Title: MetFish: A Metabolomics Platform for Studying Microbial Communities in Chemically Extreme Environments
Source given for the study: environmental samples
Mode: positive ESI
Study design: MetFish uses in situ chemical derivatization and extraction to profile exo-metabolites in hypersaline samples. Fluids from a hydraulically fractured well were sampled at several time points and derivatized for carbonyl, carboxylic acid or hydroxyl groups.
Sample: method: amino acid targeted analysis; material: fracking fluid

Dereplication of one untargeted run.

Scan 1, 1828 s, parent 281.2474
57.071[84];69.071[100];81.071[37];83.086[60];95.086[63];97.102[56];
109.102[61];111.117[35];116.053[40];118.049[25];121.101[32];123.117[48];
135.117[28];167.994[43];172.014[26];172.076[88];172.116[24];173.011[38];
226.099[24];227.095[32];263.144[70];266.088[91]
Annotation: Ion formula C18H33O2+; adduct and structure open. (p = 1.00).
Annotated peaks: m/z 57.071 C4H9+; m/z 69.071 C5H9+; m/z 81.071 C6H9+; m/z 83.086 C6H11+; m/z 95.086 C7H11+; m/z 97.102 C7H13+; m/z 109.102 C8H13+; m/z 111.117 C8H15+; m/z 121.101 C9H13+; m/z 123.117 C9H15+; m/z 135.117 C10H15+

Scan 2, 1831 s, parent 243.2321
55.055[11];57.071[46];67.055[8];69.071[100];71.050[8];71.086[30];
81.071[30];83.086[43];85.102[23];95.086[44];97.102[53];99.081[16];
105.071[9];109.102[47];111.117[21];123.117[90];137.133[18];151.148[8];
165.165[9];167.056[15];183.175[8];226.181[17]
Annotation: C15H31O2+; most likely C15H30O2 as [M+H]+. No structure assigned. (p = 0.73).
Annotated peaks: m/z 55.055 C4H7+; m/z 57.071 C4H9+; m/z 67.055 C5H7+; m/z 69.071 C5H9+; m/z 71.050 C4H7O+; m/z 71.086 C5H11+; m/z 81.071 C6H9+; m/z 83.086 C6H11+; m/z 85.102 C6H13+; m/z 95.086 C7H11+; m/z 97.102 C7H13+; m/z 99.081 C6H11O+; m/z 109.102 C8H13+; m/z 111.117 C8H15+; m/z 123.117 C9H15+; m/z 165.165 C12H21+; m/z 183.175 C12H23O+

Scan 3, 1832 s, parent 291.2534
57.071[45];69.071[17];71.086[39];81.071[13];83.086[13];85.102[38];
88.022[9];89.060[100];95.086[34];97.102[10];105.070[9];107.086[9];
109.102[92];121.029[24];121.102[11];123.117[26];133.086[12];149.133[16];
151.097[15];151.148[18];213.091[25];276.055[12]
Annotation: C16H35O4+; most likely C16H34O4 as [M+H]+. No structure assigned. (p = 0.92).
Candidates for C16H34O4 [M+H]+, with the chance of each: 2-[2-(2-decoxyethoxy)ethoxy]ethanol, CCCCCCCCCCOCCOCCOCCO (28%); not listed (72%)
Annotated peaks: m/z 57.071 C4H9+; m/z 69.071 C5H9+; m/z 71.086 C5H11+; m/z 81.071 C6H9+; m/z 83.086 C6H11+; m/z 85.102 C6H13+; m/z 95.086 C7H11+; m/z 97.102 C7H13+; m/z 105.070 C8H9+; m/z 107.086 C8H11+; m/z 109.102 C8H13+; m/z 121.102 C9H13+; m/z 123.117 C9H15+; m/z 149.133 C11H17+; m/z 151.097 C6H15O4+; m/z 151.148 C11H19+

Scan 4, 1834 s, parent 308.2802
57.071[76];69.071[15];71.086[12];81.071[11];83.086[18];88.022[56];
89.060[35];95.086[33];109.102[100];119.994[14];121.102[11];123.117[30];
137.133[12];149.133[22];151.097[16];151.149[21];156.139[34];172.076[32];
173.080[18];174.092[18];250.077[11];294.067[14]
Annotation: Ion formula C16H38NO4+; adduct and structure open. This ion alone may not settle the call. (p = 0.91).
Annotated peaks: m/z 57.071 C4H9+; m/z 69.071 C5H9+; m/z 71.086 C5H11+; m/z 81.071 C6H9+; m/z 83.086 C6H11+; m/z 95.086 C7H11+; m/z 109.102 C8H13+; m/z 121.102 C9H13+; m/z 123.117 C9H15+; m/z 137.133 C10H17+; m/z 149.133 C11H17+; m/z 151.097 C6H15O4+; m/z 151.149 C11H19+; m/z 156.139 C9H18NO+

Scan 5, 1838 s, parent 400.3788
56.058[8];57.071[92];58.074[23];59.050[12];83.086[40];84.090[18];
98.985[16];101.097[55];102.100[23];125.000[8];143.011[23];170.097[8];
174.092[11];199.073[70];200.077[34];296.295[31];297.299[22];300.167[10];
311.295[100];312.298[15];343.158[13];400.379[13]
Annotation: Ion formula C24H50NO3+; adduct and structure open. (p = 0.98).
Candidates for C24H50NO3 [M]+, with the chance of each: 2-hydroxyethyl-dimethyl-(2-octadecanoyloxyethyl)azanium, CCCCCCCCCCCCCCCCCC(=O)OCC[N+](C)(C)CCO (18%); not listed (82%)
Annotated peaks: m/z 57.071 C4H9+; m/z 59.050 C3H7O+; m/z 83.086 C6H11+; m/z 101.097 C6H13O+; m/z 296.295 C19H38NO+; m/z 311.295 C20H39O2+; m/z 400.379 C24H50NO3+ (precursor)

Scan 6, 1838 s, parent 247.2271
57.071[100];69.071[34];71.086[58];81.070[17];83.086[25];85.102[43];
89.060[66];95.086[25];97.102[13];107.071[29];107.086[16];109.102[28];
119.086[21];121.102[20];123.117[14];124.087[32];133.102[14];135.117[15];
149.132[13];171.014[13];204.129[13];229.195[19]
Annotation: C14H31O3+; most likely C14H30O3 as [M+H]+. No structure assigned. Likely class: Organooxygen compounds. (p = 0.95).
Candidates for C14H30O3 [M+H]+, with the chance of each: 2-(2-decoxyethoxy)ethanol, CCCCCCCCCCOCCOCCO (41%); not listed (59%)
Annotated peaks: m/z 57.071 C4H9+; m/z 69.071 C5H9+; m/z 71.086 C5H11+; m/z 81.070 C6H9+; m/z 83.086 C6H11+; m/z 85.102 C6H13+; m/z 95.086 C7H11+; m/z 97.102 C7H13+; m/z 107.071 C4H11O3+; m/z 107.086 C8H11+; m/z 109.102 C8H13+; m/z 121.102 C9H13+; m/z 123.117 C9H15+; m/z 149.132 C11H17+

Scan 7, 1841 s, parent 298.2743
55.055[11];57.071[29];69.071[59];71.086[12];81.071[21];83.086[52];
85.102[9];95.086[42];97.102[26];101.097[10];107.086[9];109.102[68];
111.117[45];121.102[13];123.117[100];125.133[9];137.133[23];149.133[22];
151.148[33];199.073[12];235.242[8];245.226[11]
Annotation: Ion formula C18H36NO2+; adduct and structure open. (p = 1.00).
Annotated peaks: m/z 55.055 C4H7+; m/z 57.071 C4H9+; m/z 69.071 C5H9+; m/z 71.086 C5H11+; m/z 81.071 C6H9+; m/z 83.086 C6H11+; m/z 85.102 C6H13+; m/z 95.086 C7H11+; m/z 97.102 C7H13+; m/z 101.097 C6H13O+; m/z 107.086 C8H11+; m/z 109.102 C8H13+; m/z 111.117 C8H15+; m/z 121.102 C9H13+; m/z 123.117 C9H15+; m/z 125.133 C9H17+; m/z 137.133 C10H17+; m/z 149.133 C11H17+; m/z 151.148 C11H19+; m/z 235.242 C17H31+

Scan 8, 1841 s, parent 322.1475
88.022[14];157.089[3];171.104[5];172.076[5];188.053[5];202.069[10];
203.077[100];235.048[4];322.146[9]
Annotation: C17H24NO3S+ fits the precursor and fragments; [M+H]+ of C17H23NO3S. Structure not assigned.
Annotated peaks: m/z 88.022 C3H6NS+; m/z 172.076 C11H10NO+; m/z 188.053 C11H10NS+; m/z 202.069 C12H12NS+; m/z 203.077 C12H13NS+•; m/z 322.146 C17H24NO3S+ (precursor)

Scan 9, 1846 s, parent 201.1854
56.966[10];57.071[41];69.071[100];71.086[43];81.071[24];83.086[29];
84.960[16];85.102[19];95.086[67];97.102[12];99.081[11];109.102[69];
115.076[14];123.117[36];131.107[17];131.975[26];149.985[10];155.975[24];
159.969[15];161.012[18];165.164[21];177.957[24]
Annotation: C12H25O2+; most likely C12H24O2 as [M+H]+. No structure assigned. (p = 0.92).
Annotated peaks: m/z 57.071 C4H9+; m/z 69.071 C5H9+; m/z 71.086 C5H11+; m/z 81.071 C6H9+; m/z 83.086 C6H11+; m/z 85.102 C6H13+; m/z 95.086 C7H11+; m/z 97.102 C7H13+; m/z 99.081 C6H11O+; m/z 109.102 C8H13+; m/z 115.076 C6H11O2+; m/z 123.117 C9H15+; m/z 131.107 C7H15O2+; m/z 165.164 C12H21+

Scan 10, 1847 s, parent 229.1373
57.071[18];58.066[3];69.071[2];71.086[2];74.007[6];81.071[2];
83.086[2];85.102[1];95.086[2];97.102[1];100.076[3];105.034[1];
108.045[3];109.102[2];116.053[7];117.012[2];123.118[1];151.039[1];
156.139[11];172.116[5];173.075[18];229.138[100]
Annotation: C11H21N2OS+; most likely C11H20N2OS as [M+H]+. No structure assigned. (p = 0.95).
Annotated peaks: m/z 57.071 C4H9+; m/z 58.066 C3H8N+; m/z 69.071 C5H9+; m/z 71.086 C5H11+; m/z 74.007 C2H4NS+; m/z 81.071 C6H9+; m/z 83.086 C6H11+; m/z 85.102 C6H13+; m/z 95.086 C7H11+; m/z 97.102 C7H13+; m/z 100.076 C5H10NO+; m/z 105.034 C7H5O+; m/z 108.045 C6H6NO+; m/z 109.102 C8H13+; m/z 116.053 C5H10NS+; m/z 117.012 C3H5N2OS+; m/z 123.118 C9H15+; m/z 156.139 C9H18NO+; m/z 172.116 C9H18NS+; m/z 173.075 C7H13N2OS+; m/z 229.138 C11H21N2OS+ (precursor)

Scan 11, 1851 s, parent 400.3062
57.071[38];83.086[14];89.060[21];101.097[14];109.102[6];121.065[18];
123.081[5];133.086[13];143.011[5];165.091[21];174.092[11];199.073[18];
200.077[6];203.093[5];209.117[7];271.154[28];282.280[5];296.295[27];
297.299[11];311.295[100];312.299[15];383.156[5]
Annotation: Ion formula C22H42NO5+; adduct and structure open. (p = 1.00).
Annotated peaks: m/z 57.071 C4H9+; m/z 83.086 C6H11+; m/z 101.097 C6H13O+; m/z 109.102 C8H13+; m/z 121.065 C8H9O+; m/z 123.081 C8H11O+; m/z 165.091 C10H13O2+; m/z 203.093 C9H15O5+; m/z 209.117 C12H17O3+; m/z 271.154 C14H23O5+; m/z 282.280 C18H36NO+; m/z 296.295 C19H38NO+; m/z 311.295 C20H39O2+

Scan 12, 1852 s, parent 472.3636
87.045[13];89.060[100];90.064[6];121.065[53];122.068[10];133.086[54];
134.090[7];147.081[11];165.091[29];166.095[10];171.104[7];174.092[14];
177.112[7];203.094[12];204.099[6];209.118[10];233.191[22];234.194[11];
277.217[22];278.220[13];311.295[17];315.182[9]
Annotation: C26H50NO6+; most likely C26H46O6 as [M+NH4]+. No structure assigned. Likely class: Benzene and substituted derivatives. (p = 0.94).
Candidates for C26H46O6 [M+NH4]+, with the chance of each: CCOCCOCCOCCOCCOCCOc1ccc(C(C)(C)CC(C)(C)C)cc1 (50%); not listed (50%)
Annotated peaks: m/z 87.045 C4H7O2+; m/z 121.065 C8H9O+; m/z 147.081 C10H11O+; m/z 165.091 C10H13O2+; m/z 209.118 C12H17O3+; m/z 233.191 C16H25O+; m/z 311.295 C20H39O2+; m/z 315.182 C16H27O6+

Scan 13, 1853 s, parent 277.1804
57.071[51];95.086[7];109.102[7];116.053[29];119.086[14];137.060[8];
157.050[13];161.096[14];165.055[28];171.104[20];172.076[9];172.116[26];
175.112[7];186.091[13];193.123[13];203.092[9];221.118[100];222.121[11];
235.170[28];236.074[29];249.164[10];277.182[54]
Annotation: Ion formula C17H25O3+; adduct and structure open. (p = 0.99).
Annotated peaks: m/z 57.071 C4H9+; m/z 95.086 C7H11+; m/z 109.102 C8H13+; m/z 119.086 C9H11+; m/z 137.060 C8H9O2+; m/z 161.096 C11H13O+; m/z 165.055 C9H9O3+; m/z 175.112 C12H15O+; m/z 193.123 C12H17O2+; m/z 221.118 C13H17O3+; m/z 235.170 C15H23O2+; m/z 277.182 C17H25O3+ (precursor)

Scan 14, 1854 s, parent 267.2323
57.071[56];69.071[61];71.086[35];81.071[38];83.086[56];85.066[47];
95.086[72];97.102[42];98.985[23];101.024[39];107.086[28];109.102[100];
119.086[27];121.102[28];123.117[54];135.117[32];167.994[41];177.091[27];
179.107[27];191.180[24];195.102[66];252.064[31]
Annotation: Ion formula C17H31O2+; adduct and structure open. (p = 0.97).
Annotated peaks: m/z 57.071 C4H9+; m/z 69.071 C5H9+; m/z 71.086 C5H11+; m/z 81.071 C6H9+; m/z 83.086 C6H11+; m/z 85.066 C5H9O+; m/z 95.086 C7H11+; m/z 97.102 C7H13+; m/z 107.086 C8H11+; m/z 109.102 C8H13+; m/z 119.086 C9H11+; m/z 121.102 C9H13+; m/z 123.117 C9H15+; m/z 135.117 C10H15+; m/z 191.180 C14H23+

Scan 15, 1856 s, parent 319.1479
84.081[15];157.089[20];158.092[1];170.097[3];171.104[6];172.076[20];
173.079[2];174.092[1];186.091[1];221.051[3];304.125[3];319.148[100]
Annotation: Ion formula C17H23N2O2S+; adduct and structure open. Likely class: Naphthalenes. May be an in-source fragment. (p = 0.98).
Annotated peaks: m/z 84.081 C5H10N+; m/z 157.089 C11H11N+•; m/z 172.076 C11H10NO+; m/z 221.051 C11H11NO2S+•; m/z 304.125 C16H20N2O2S+•; m/z 319.148 C17H23N2O2S+ (precursor)

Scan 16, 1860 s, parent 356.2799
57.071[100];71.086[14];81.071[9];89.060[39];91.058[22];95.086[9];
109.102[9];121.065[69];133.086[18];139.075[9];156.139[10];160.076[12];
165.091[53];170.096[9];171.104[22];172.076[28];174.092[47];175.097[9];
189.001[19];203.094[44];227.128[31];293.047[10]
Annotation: Ion formula C20H38NO4+; adduct and structure open. (p = 0.99).
Annotated peaks: m/z 57.071 C4H9+; m/z 71.086 C5H11+; m/z 81.071 C6H9+; m/z 95.086 C7H11+; m/z 109.102 C8H13+; m/z 121.065 C8H9O+; m/z 139.075 C8H11O2+; m/z 156.139 C9H18NO+; m/z 160.076 C10H10NO+; m/z 165.091 C10H13O2+; m/z 227.128 C12H19O4+

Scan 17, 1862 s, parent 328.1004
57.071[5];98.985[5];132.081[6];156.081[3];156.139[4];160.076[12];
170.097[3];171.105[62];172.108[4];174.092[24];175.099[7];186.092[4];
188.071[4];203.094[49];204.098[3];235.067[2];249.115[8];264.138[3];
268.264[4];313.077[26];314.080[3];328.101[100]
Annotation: C18H18NO3S+ fits the precursor and fragments; [M+H]+ of C18H17NO3S. Structure not assigned.
Annotated peaks: m/z 57.071 C4H9+; m/z 132.081 C9H10N+; m/z 156.081 C11H10N+; m/z 160.076 C10H10NO+; m/z 175.099 C11H13NO+•; m/z 186.092 C12H12NO+; m/z 188.071 C11H10NO2+; m/z 203.094 C12H13NO2+•; m/z 249.115 C17H15NO+•; m/z 313.077 C17H15NO3S+•; m/z 328.101 C18H18NO3S+ (precursor)

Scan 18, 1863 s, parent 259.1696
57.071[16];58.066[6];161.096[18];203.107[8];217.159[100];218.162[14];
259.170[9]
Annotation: Ion formula C17H23O2+; adduct and structure open. (p = 0.95).
Annotated peaks: m/z 57.071 C4H9+; m/z 161.096 C11H13O+; m/z 203.107 C13H15O2+; m/z 217.159 C15H21O+; m/z 259.170 C17H23O2+ (precursor)

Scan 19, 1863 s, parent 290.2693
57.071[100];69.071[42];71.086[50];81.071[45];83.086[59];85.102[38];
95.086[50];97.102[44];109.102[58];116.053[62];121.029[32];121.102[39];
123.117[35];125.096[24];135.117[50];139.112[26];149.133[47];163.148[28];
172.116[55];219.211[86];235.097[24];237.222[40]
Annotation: C16H36NO3+; most likely C16H32O3 as [M+NH4]+. No structure assigned. (p = 1.00).
Candidates for C16H32O3 [M+NH4]+, with the chance of each: 16-hydroxypalmitic acid, O=C(O)CCCCCCCCCCCCCCCO (16%); Hexadecanoic acid, 8-hydroxy-, (S)-, CCCCCCCCC(O)CCCCCCC(=O)O (4%); 15-hydroxyhexadecanoate, CC(O)CCCCCCCCCCCCCC(=O)O (3%); not listed (77%)
Annotated peaks: m/z 57.071 C4H9+; m/z 69.071 C5H9+; m/z 71.086 C5H11+; m/z 81.071 C6H9+; m/z 83.086 C6H11+; m/z 85.102 C6H13+; m/z 95.086 C7H11+; m/z 97.102 C7H13+; m/z 109.102 C8H13+; m/z 121.102 C9H13+; m/z 123.117 C9H15+; m/z 125.096 C8H13O+; m/z 135.117 C10H15+; m/z 139.112 C9H15O+; m/z 149.133 C11H17+; m/z 219.211 C16H27+; m/z 237.222 C16H29O+

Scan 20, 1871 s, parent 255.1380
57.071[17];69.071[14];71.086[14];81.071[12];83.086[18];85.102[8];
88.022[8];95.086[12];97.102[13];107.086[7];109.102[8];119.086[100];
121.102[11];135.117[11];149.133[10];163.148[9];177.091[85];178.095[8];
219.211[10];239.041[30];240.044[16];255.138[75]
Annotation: Best ion formula, uncertain: C17H19O2+. (p = 0.82).
Annotated peaks: m/z 57.071 C4H9+; m/z 69.071 C5H9+; m/z 71.086 C5H11+; m/z 81.071 C6H9+; m/z 83.086 C6H11+; m/z 85.102 C6H13+; m/z 95.086 C7H11+; m/z 97.102 C7H13+; m/z 107.086 C8H11+; m/z 109.102 C8H13+; m/z 119.086 C9H11+; m/z 121.102 C9H13+; m/z 135.117 C10H15+; m/z 177.091 C11H13O2+; m/z 255.138 C17H19O2+ (precursor)
